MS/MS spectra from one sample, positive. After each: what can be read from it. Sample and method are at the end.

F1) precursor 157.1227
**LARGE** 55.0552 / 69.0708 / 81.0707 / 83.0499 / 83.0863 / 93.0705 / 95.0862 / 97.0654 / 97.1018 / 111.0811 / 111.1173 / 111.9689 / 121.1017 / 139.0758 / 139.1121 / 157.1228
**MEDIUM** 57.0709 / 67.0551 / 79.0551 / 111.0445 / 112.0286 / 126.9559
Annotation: C9H17O2+; most likely C9H16O2 as [M+H]+. No structure assigned. Elutes at 398 s.
Peak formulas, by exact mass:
- 55.0552 = C4H7+
- 57.0709 = C4H9+
- 67.0551 = C5H7+ (loss of C4H10O2)
- 69.0708 = C5H9+ (loss of C4H8O2)
- 79.0551 = C6H7+ (loss of C3H10O2)
- 81.0707 = C6H9+ (loss of C3H8O2)
- 83.0499 = C5H7O+ (loss of C4H10O)
- 83.0863 = C6H11+ (loss of C3H6O2)
- 93.0705 = C7H9+ (loss of C2H8O2)
- 95.0862 = C7H11+ (loss of C2H6O2)
- 97.0654 = C6H9O+ (loss of C3H8O)
- 97.1018 = C7H13+ (loss of C2H4O2)
- 111.0811 = C7H11O+ (loss of C2H6O)
- 111.1173 = C8H15+ (loss of CH2O2)
- 121.1017 = C9H13+ (loss of 2 H2O)
- 139.1121 = C9H15O+ (loss of H2O)
- 157.1228 = C9H17O2+ precursor

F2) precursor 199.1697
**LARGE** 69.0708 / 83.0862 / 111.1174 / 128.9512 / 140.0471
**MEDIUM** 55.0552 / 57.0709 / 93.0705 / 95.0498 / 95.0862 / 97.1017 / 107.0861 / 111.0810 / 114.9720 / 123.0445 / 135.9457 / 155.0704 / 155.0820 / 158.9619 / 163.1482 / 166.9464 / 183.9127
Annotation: The ion is C12H23O2+. Elutes at 391 s.
Peak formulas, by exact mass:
- 55.0552 = C4H7+
- 57.0709 = C4H9+
- 69.0708 = C5H9+
- 83.0862 = C6H11+
- 93.0705 = C7H9+
- 95.0498 = C6H7O+
- 95.0862 = C7H11+
- 97.1017 = C7H13+
- 107.0861 = C8H11+ (loss of C4H12O2)
- 111.0810 = C7H11O+ (loss of C5H12O)
- 111.1174 = C8H15+ (loss of C4H8O2)
- 163.1482 = C12H19+ (loss of 2 H2O)
Chance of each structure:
- 5-Dodecanolide, CCCCCCCC1CCCC(=O)O1 as [M+H]+ (7%)
- Citronellyl acetate, CC(=O)OCCC(C)CCC=C(C)C as [M+H]+ (4%)
- 12-Hydroxy lauric acid, O=C(O)CCCCCCCCCCCO as [M+H-H2O]+ (3%)
- 4-(2,2,3-trimethylcyclopentyl)butanoic acid, CC1CCC(CCCC(=O)O)C1(C)C as [M+H]+ (3%)
- something else (83%)

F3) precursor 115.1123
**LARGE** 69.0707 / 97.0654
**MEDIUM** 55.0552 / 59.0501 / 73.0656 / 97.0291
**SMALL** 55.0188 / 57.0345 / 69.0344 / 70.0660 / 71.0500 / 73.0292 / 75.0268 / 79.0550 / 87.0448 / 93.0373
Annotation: C7H15O+; most likely C7H14O as [M+H]+. No structure assigned. Class: Organooxygen compounds. Elutes at 387 s.
Peak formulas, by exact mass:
- 55.0552 = C4H7+ (loss of C3H8O)
- 59.0501 = C3H7O+ (loss of C4H8)
- 69.0707 = C5H9+ (loss of C2H6O)
- 73.0656 = C4H9O+ (loss of C3H6)

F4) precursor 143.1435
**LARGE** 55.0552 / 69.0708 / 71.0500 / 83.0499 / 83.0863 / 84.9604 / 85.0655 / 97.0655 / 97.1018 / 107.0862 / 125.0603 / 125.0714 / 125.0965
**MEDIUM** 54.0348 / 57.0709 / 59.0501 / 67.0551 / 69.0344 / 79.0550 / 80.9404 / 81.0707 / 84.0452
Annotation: C9H19O+; most likely C9H18O as [M+H]+. No structure assigned. Elutes at 379 s.
Peak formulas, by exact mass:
- 55.0552 = C4H7+ (loss of C5H12O)
- 57.0709 = C4H9+ (loss of C5H10O)
- 59.0501 = C3H7O+ (loss of C6H12)
- 67.0551 = C5H7+ (loss of C4H12O)
- 69.0708 = C5H9+ (loss of C4H10O)
- 71.0500 = C4H7O+ (loss of C5H12)
- 81.0707 = C6H9+ (loss of C3H10O)
- 83.0863 = C6H11+ (loss of C3H8O)
- 85.0655 = C5H9O+ (loss of C4H10)
- 97.1018 = C7H13+ (loss of C2H6O)

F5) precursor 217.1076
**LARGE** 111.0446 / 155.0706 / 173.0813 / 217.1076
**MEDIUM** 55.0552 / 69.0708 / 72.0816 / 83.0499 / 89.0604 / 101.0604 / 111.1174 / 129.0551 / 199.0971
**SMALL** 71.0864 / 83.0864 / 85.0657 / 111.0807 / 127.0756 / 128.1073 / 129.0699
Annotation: The ion is C10H17O5+. Elutes at 386 s.
Peak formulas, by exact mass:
- 55.0552 = C4H7+
- 69.0708 = C5H9+
- 83.0499 = C5H7O+
- 89.0604 = C4H9O2+
- 101.0604 = C5H9O2+
- 111.0446 = C6H7O2+
- 111.1174 = C8H15+
- 129.0551 = C6H9O3+ (loss of C4H8O2)
- 155.0706 = C8H11O3+ (loss of C2H6O2)
- 173.0813 = C8H13O4+ (loss of C2H4O)
- 199.0971 = C10H15O4+ (loss of H2O)
- 217.1076 = C10H17O5+ precursor

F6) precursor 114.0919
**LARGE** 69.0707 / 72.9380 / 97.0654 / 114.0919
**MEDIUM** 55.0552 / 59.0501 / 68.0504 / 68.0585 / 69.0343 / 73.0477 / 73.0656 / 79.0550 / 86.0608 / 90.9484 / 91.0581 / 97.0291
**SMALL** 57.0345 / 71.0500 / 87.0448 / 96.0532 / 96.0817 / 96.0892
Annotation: The ion is C6H12NO+. Elutes at 385 s.
Peak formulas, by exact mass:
- 55.0552 = C4H7+ (loss of C2H5NO)
- 57.0345 = C3H5O+ (loss of C3H7N)
- 59.0501 = C3H7O+ (loss of C3H5N)
- 68.0504 = C4H6N+ (loss of C2H6O)
- 69.0343 = C4H5O+ (loss of C2H7N)
- 69.0707 = C5H9+ (loss of CH3NO)
- 71.0500 = C4H7O+ (loss of C2H5N)
- 73.0656 = C4H9O+ (loss of C2H3N)
- 79.0550 = C6H7+ (loss of H2O + NH3)
- 86.0608 = C4H8NO+ (loss of C2H4)
- 96.0817 = C6H10N+ (loss of H2O)
- 97.0654 = C6H9O+ (loss of NH3)
- 114.0919 = C6H12NO+ precursor

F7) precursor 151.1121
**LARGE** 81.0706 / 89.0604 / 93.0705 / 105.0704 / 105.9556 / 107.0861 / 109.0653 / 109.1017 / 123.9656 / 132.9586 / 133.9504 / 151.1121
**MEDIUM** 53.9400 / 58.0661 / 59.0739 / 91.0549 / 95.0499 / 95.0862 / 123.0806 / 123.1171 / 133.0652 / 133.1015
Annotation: The ion is C10H15O+. Elutes at 383 s.
Peak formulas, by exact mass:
- 81.0706 = C6H9+ (loss of C4H6O)
- 91.0549 = C7H7+ (loss of C3H8O)
- 93.0705 = C7H9+ (loss of C3H6O)
- 95.0499 = C6H7O+ (loss of C4H8)
- 95.0862 = C7H11+ (loss of C3H4O)
- 105.0704 = C8H9+ (loss of C2H6O)
- 107.0861 = C8H11+ (loss of C2H4O)
- 109.0653 = C7H9O+ (loss of C3H6)
- 109.1017 = C8H13+ (loss of C2H2O)
- 123.0806 = C8H11O+ (loss of C2H4)
- 123.1171 = C9H15+ (loss of CO)
- 133.1015 = C10H13+ (loss of H2O)
- 151.1121 = C10H15O+ precursor

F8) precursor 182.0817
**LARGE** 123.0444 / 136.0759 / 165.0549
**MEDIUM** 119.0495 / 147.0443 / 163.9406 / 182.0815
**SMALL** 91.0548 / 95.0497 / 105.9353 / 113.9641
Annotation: C9H11NO3, seen as [M+H]+. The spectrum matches Tyrosine, NC(Cc1ccc(O)cc1)C(=O)O (MSI level 2). Class: Carboxylic acids and derivatives. Elutes at 384 s.
Peak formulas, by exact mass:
- 91.0548 = C7H7+ (loss of C2H5NO3)
- 95.0497 = C6H7O+ (loss of C3H5NO2)
- 119.0495 = C8H7O+ (loss of CH5NO2)
- 123.0444 = C7H7O2+ (loss of C2H5NO)
- 136.0759 = C8H10NO+ (loss of CH2O2)
- 147.0443 = C9H7O2+ (loss of H2O + NH3)
- 165.0549 = C9H9O3+ (loss of NH3)
- 182.0815 = C9H12NO3+ precursor

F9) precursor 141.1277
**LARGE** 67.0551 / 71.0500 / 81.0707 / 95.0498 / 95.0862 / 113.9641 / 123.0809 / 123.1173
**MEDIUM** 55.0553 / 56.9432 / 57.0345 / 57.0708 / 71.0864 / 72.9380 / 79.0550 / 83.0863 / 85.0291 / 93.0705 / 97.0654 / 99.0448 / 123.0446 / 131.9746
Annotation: C9H17O+; most likely C9H16O as [M+H]+. No structure assigned. Elutes at 390 s.
Peak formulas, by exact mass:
- 55.0553 = C4H7+ (loss of C5H10O)
- 57.0345 = C3H5O+ (loss of C6H12)
- 57.0708 = C4H9+ (loss of C5H8O)
- 67.0551 = C5H7+ (loss of C4H10O)
- 71.0500 = C4H7O+ (loss of C5H10)
- 71.0864 = C5H11+ (loss of C4H6O)
- 79.0550 = C6H7+ (loss of C3H10O)
- 81.0707 = C6H9+ (loss of C3H8O)
- 83.0863 = C6H11+ (loss of C3H6O)
- 93.0705 = C7H9+ (loss of C2H8O)
- 95.0862 = C7H11+ (loss of C2H6O)
- 97.0654 = C6H9O+ (loss of C3H8)
- 123.1173 = C9H15+ (loss of H2O)

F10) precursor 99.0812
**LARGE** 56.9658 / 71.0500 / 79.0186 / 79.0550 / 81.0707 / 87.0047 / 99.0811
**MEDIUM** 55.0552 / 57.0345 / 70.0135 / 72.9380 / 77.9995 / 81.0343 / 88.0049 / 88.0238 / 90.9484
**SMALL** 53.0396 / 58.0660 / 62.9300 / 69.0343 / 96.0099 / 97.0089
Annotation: The ion is C6H11O+. Elutes at 378 s.
Peak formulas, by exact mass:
- 53.0396 = C4H5+ (loss of C2H6O)
- 55.0552 = C4H7+ (loss of C2H4O)
- 57.0345 = C3H5O+ (loss of C3H6)
- 71.0500 = C4H7O+ (loss of C2H4)
- 81.0707 = C6H9+ (loss of H2O)
- 99.0811 = C6H11O+ precursor

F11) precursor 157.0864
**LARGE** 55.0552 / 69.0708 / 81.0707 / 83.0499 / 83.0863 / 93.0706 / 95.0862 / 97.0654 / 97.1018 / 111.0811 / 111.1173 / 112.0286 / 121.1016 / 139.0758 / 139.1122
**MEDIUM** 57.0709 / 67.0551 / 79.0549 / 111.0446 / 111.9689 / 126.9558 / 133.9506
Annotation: The ion is C8H13O3+. Elutes at 375 s.
Peak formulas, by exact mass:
- 55.0552 = C4H7+
- 57.0709 = C4H9+
- 67.0551 = C5H7+ (loss of C3H6O3)
- 69.0708 = C5H9+ (loss of C3H4O3)
- 79.0549 = C6H7+ (loss of C2H6O3)
- 81.0707 = C6H9+ (loss of C2H4O3)
- 83.0499 = C5H7O+ (loss of C3H6O2)
- 83.0863 = C6H11+ (loss of C2H2O3)
- 93.0706 = C7H9+ (loss of CH2O2 + H2O)
- 95.0862 = C7H11+ (loss of CH2O3)
- 97.0654 = C6H9O+ (loss of C2H4O2)
- 111.0446 = C6H7O2+ (loss of C2H6O)
- 111.0811 = C7H11O+ (loss of CH2O2)
- 139.0758 = C8H11O2+ (loss of H2O)

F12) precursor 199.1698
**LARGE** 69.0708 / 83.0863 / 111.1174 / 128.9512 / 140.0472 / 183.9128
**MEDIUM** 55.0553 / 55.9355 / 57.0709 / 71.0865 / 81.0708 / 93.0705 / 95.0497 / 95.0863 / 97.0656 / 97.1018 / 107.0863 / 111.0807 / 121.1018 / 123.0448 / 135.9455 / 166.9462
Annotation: The ion is C12H23O2+. Elutes at 375 s.
Peak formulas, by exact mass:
- 55.0553 = C4H7+
- 57.0709 = C4H9+
- 69.0708 = C5H9+
- 71.0865 = C5H11+
- 81.0708 = C6H9+
- 83.0863 = C6H11+
- 93.0705 = C7H9+
- 95.0497 = C6H7O+
- 95.0863 = C7H11+
- 97.0656 = C6H9O+
- 97.1018 = C7H13+
- 107.0863 = C8H11+ (loss of C4H12O2)
- 111.0807 = C7H11O+ (loss of C5H12O)
- 111.1174 = C8H15+ (loss of C4H8O2)
- 121.1018 = C9H13+ (loss of C3H10O2)

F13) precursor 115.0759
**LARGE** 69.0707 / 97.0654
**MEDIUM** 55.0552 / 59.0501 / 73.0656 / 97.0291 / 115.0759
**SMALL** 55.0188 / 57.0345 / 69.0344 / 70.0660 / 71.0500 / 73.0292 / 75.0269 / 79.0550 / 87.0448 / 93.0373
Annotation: C6H11O2+; most likely C6H10O2 as [M+H]+. No structure assigned. Class: Lactones. Elutes at 392 s.
Peak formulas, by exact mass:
- 55.0552 = C4H7+ (loss of C2H4O2)
- 59.0501 = C3H7O+ (loss of C3H4O)
- 69.0344 = C4H5O+ (loss of C2H6O)
- 69.0707 = C5H9+ (loss of CH2O2)
- 73.0656 = C4H9O+ (loss of C2H2O)
- 97.0654 = C6H9O+ (loss of H2O)
- 115.0759 = C6H11O2+ precursor

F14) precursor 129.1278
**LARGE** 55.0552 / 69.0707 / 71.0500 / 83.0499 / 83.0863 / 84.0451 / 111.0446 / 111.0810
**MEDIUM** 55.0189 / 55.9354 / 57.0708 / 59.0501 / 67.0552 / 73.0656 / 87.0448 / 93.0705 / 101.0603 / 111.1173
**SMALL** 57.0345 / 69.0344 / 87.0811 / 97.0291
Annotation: C8H17O+; most likely C8H16O as [M+H]+. No structure assigned. Elutes at 382 s.
Peak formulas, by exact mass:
- 55.0552 = C4H7+ (loss of C4H10O)
- 57.0345 = C3H5O+ (loss of C5H12)
- 57.0708 = C4H9+ (loss of C4H8O)
- 59.0501 = C3H7O+ (loss of C5H10)
- 67.0552 = C5H7+ (loss of C3H10O)
- 69.0707 = C5H9+ (loss of C3H8O)
- 71.0500 = C4H7O+ (loss of C4H10)
- 73.0656 = C4H9O+ (loss of C4H8)
- 83.0863 = C6H11+ (loss of C2H6O)
- 87.0811 = C5H11O+ (loss of C3H6)
- 111.1173 = C8H15+ (loss of H2O)
Chance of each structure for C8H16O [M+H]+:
- 1-Octen-3-ol, C=CC(O)CCCCC (11%)
- 3,4-dimethylhexanal, CCC(C)C(C)CC=O (3%)
- something else (86%)

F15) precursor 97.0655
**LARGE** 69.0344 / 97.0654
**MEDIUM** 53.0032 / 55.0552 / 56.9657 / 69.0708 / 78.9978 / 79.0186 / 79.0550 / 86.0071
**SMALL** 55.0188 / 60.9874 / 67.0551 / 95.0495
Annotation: The ion is C6H9O+. Elutes at 389 s.
Peak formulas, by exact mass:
- 53.0032 = C3HO+ (loss of C3H8)
- 55.0188 = C3H3O+ (loss of C3H6)
- 55.0552 = C4H7+ (loss of C2H2O)
- 69.0344 = C4H5O+ (loss of C2H4)
- 69.0708 = C5H9+ (loss of CO)
- 79.0550 = C6H7+ (loss of H2O)
- 97.0654 = C6H9O+ precursor
Chance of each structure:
- 2-cyclohexen-1-one, O=C1C=CCCC1 as [M+H]+ (10%)
- 5-hexenoic acid, C=CCCCC(=O)O as [M+H-H2O]+ (3%)
- something else (87%)

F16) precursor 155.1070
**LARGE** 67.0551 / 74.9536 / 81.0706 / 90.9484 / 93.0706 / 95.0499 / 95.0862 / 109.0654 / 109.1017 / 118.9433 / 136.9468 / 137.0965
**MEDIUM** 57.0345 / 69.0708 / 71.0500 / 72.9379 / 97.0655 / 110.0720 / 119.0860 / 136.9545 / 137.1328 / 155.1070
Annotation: The ion is C9H15O2+. Elutes at 389 s.
Peak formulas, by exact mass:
- 57.0345 = C3H5O+ (loss of C6H10O)
- 67.0551 = C5H7+ (loss of C4H8O2)
- 69.0708 = C5H9+ (loss of C4H6O2)
- 71.0500 = C4H7O+ (loss of C5H8O)
- 81.0706 = C6H9+ (loss of C3H6O2)
- 93.0706 = C7H9+ (loss of C2H6O2)
- 95.0499 = C6H7O+ (loss of C3H8O)
- 95.0862 = C7H11+ (loss of C2H4O2)
- 97.0655 = C6H9O+ (loss of C3H6O)
- 109.0654 = C7H9O+ (loss of C2H6O)
- 109.1017 = C8H13+ (loss of CH2O2)
- 119.0860 = C9H11+ (loss of 2 H2O)
- 137.0965 = C9H13O+ (loss of H2O)
- 155.1070 = C9H15O2+ precursor

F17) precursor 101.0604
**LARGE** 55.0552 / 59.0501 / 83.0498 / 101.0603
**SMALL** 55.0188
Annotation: The ion is C5H9O2+. Class: Lactones. Elutes at 384 s.
Peak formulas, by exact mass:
- 55.0552 = C4H7+ (loss of CH2O2)
- 59.0501 = C3H7O+ (loss of C2H2O)
- 83.0498 = C5H7O+ (loss of H2O)
- 101.0603 = C5H9O2+ precursor

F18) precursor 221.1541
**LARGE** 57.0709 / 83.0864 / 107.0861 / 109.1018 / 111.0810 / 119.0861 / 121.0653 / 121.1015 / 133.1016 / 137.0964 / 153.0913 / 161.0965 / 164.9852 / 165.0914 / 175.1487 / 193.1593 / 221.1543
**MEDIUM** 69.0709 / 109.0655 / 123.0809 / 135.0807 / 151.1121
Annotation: The ion is C14H21O2+. Elutes at 397 s.
Peak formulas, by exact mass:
- 57.0709 = C4H9+
- 69.0709 = C5H9+
- 83.0864 = C6H11+
- 107.0861 = C8H11+
- 109.0655 = C7H9O+
- 109.1018 = C8H13+
- 111.0810 = C7H11O+
- 119.0861 = C9H11+
- 121.0653 = C8H9O+
- 121.1015 = C9H13+
- 123.0809 = C8H11O+ (loss of C6H10O)
- 133.1016 = C10H13+ (loss of C4H8O2)
- 135.0807 = C9H11O+ (loss of C5H10O)
- 137.0964 = C9H13O+ (loss of C5H8O)
- 151.1121 = C10H15O+ (loss of C4H6O)
- 153.0913 = C9H13O2+ (loss of C5H8)
- 161.0965 = C11H13O+ (loss of C3H8O)
- 165.0914 = C10H13O2+ (loss of C4H8)
- 175.1487 = C13H19+ (loss of CH2O2)
- 193.1593 = C13H21O+ (loss of CO)
- 221.1543 = C14H21O2+ precursor

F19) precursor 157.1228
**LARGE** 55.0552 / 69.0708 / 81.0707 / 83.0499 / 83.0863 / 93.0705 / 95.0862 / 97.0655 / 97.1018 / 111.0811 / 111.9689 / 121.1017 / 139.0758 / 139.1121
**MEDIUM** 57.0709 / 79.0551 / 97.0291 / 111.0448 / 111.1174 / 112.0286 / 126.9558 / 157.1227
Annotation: C9H17O2+; most likely C9H16O2 as [M+H]+. No structure assigned. Class: Lactones. Elutes at 382 s.
Peak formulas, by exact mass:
- 55.0552 = C4H7+
- 57.0709 = C4H9+
- 69.0708 = C5H9+ (loss of C4H8O2)
- 79.0551 = C6H7+ (loss of C3H10O2)
- 81.0707 = C6H9+ (loss of C3H8O2)
- 83.0499 = C5H7O+ (loss of C4H10O)
- 83.0863 = C6H11+ (loss of C3H6O2)
- 93.0705 = C7H9+ (loss of C2H8O2)
- 95.0862 = C7H11+ (loss of C2H6O2)
- 97.0655 = C6H9O+ (loss of C3H8O)
- 97.1018 = C7H13+ (loss of C2H4O2)
- 111.0811 = C7H11O+ (loss of C2H6O)
- 111.1174 = C8H15+ (loss of CH2O2)
- 121.1017 = C9H13+ (loss of 2 H2O)
- 139.1121 = C9H15O+ (loss of H2O)
- 157.1227 = C9H17O2+ precursor
Chance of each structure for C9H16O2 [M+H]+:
- Hept-trans-2-en-1-yl acetate, CCCCC=CCOC(C)=O (5%)
- hex-2-en-1-yl propanoate, CCCC=CCOC(=O)CC (5%)
- Delta-nonalactone, CCCCC1CCCC(=O)O1 (4%)
- Allyl hexanoate, C=CCOC(=O)CCCCC (3%)
- something else (83%)

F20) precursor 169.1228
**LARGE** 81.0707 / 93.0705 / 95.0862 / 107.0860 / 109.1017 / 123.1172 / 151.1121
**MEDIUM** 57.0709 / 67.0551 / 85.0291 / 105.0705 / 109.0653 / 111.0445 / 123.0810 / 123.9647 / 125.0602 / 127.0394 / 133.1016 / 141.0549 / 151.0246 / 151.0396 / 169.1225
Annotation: C10H17O2+; most likely C10H16O2 as [M+H]+. No structure assigned. Elutes at 387 s.
Peak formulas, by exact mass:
- 57.0709 = C4H9+
- 67.0551 = C5H7+
- 81.0707 = C6H9+ (loss of C4H8O2)
- 85.0291 = C4H5O2+ (loss of C6H12)
- 93.0705 = C7H9+ (loss of C3H8O2)
- 95.0862 = C7H11+ (loss of C3H6O2)
- 105.0705 = C8H9+ (loss of C2H8O2)
- 107.0860 = C8H11+ (loss of C2H6O2)
- 109.0653 = C7H9O+ (loss of C3H8O)
- 109.1017 = C8H13+ (loss of C2H4O2)
- 111.0445 = C6H7O2+ (loss of C4H10)
- 123.0810 = C8H11O+ (loss of C2H6O)
- 123.1172 = C9H15+ (loss of CH2O2)
- 125.0602 = C7H9O2+ (loss of C3H8)
- 133.1016 = C10H13+ (loss of 2 H2O)
- 151.1121 = C10H15O+ (loss of H2O)
- 169.1225 = C10H17O2+ precursor

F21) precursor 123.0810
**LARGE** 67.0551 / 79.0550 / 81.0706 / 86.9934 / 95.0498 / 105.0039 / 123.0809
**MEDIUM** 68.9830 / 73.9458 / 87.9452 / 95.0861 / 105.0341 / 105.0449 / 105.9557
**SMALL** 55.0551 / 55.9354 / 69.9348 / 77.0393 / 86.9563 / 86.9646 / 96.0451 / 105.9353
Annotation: C8H11O+; most likely C8H10O as [M+H]+. No structure assigned. Elutes at 380 s.
Peak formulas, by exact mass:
- 67.0551 = C5H7+ (loss of C3H4O)
- 79.0550 = C6H7+ (loss of C2H4O)
- 81.0706 = C6H9+ (loss of C2H2O)
- 95.0498 = C6H7O+ (loss of C2H4)
- 95.0861 = C7H11+ (loss of CO)
- 123.0809 = C8H11O+ precursor
Chance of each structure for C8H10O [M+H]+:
- 1-Phenylethanol, CC(O)c1ccccc1 (6%)
- 4-Ethylphenol, CCc1ccc(O)cc1 (4%)
- something else (90%)

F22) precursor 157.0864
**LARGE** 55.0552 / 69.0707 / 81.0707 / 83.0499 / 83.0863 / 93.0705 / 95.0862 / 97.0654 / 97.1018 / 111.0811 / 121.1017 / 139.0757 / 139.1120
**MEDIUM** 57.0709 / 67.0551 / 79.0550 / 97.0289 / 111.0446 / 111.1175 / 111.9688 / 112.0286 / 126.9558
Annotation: The ion is C8H13O3+. Elutes at 391 s.
Peak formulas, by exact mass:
- 55.0552 = C4H7+
- 57.0709 = C4H9+
- 67.0551 = C5H7+ (loss of C3H6O3)
- 69.0707 = C5H9+ (loss of C3H4O3)
- 79.0550 = C6H7+ (loss of C2H6O3)
- 81.0707 = C6H9+ (loss of C2H4O3)
- 83.0499 = C5H7O+ (loss of C3H6O2)
- 83.0863 = C6H11+ (loss of C2H2O3)
- 93.0705 = C7H9+ (loss of CH2O2 + H2O)
- 95.0862 = C7H11+ (loss of CH2O3)
- 97.0289 = C5H5O2+ (loss of C3H8O)
- 97.0654 = C6H9O+ (loss of C2H4O2)
- 111.0446 = C6H7O2+ (loss of C2H6O)
- 111.0811 = C7H11O+ (loss of CH2O2)
- 139.0757 = C8H11O2+ (loss of H2O)

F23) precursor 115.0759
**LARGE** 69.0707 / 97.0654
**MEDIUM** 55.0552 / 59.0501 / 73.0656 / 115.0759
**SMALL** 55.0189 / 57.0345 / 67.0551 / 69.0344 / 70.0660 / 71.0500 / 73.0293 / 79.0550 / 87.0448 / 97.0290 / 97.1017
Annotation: C6H11O2+; most likely C6H10O2 as [M+H]+. No structure assigned. Class: Lactones. Elutes at 376 s.
Peak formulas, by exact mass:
- 55.0552 = C4H7+ (loss of C2H4O2)
- 59.0501 = C3H7O+ (loss of C3H4O)
- 69.0707 = C5H9+ (loss of CH2O2)
- 73.0656 = C4H9O+ (loss of C2H2O)
- 97.0654 = C6H9O+ (loss of H2O)
- 115.0759 = C6H11O2+ precursor

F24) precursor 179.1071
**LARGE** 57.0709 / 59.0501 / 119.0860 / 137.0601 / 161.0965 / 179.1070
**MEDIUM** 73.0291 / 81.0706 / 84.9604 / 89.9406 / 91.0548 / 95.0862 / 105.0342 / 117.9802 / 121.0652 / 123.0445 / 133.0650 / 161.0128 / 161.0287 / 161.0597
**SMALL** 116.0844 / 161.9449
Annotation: The ion is C11H15O2+. Elutes at 388 s.
Peak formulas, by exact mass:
- 57.0709 = C4H9+
- 59.0501 = C3H7O+
- 73.0291 = C3H5O2+
- 81.0706 = C6H9+ (loss of C5H6O2)
- 91.0548 = C7H7+ (loss of C4H8O2)
- 95.0862 = C7H11+ (loss of C4H4O2)
- 105.0342 = C7H5O+ (loss of C4H10O)
- 119.0860 = C9H11+ (loss of C2H4O2)
- 121.0652 = C8H9O+ (loss of C3H6O)
- 123.0445 = C7H7O2+ (loss of C4H8)
- 133.0650 = C9H9O+ (loss of C2H6O)
- 137.0601 = C8H9O2+ (loss of C3H6)
- 161.0965 = C11H13O+ (loss of H2O)
- 179.1070 = C11H15O2+ precursor

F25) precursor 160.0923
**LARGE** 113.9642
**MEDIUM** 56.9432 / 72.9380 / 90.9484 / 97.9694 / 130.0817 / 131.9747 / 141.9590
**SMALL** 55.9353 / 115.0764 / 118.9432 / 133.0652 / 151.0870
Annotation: No confident match or formula. Elutes at 377 s.

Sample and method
Organism or sample type: Mus musculus
MS platform: Q-Exactive
Study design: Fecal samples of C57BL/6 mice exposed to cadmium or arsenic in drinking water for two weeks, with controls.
Sample metadata: strain: C57BL/6; time: 2 weeks exposure; medium: drinking water; method: nanoLC Q-Exactive positive DDA; material: feces
Project: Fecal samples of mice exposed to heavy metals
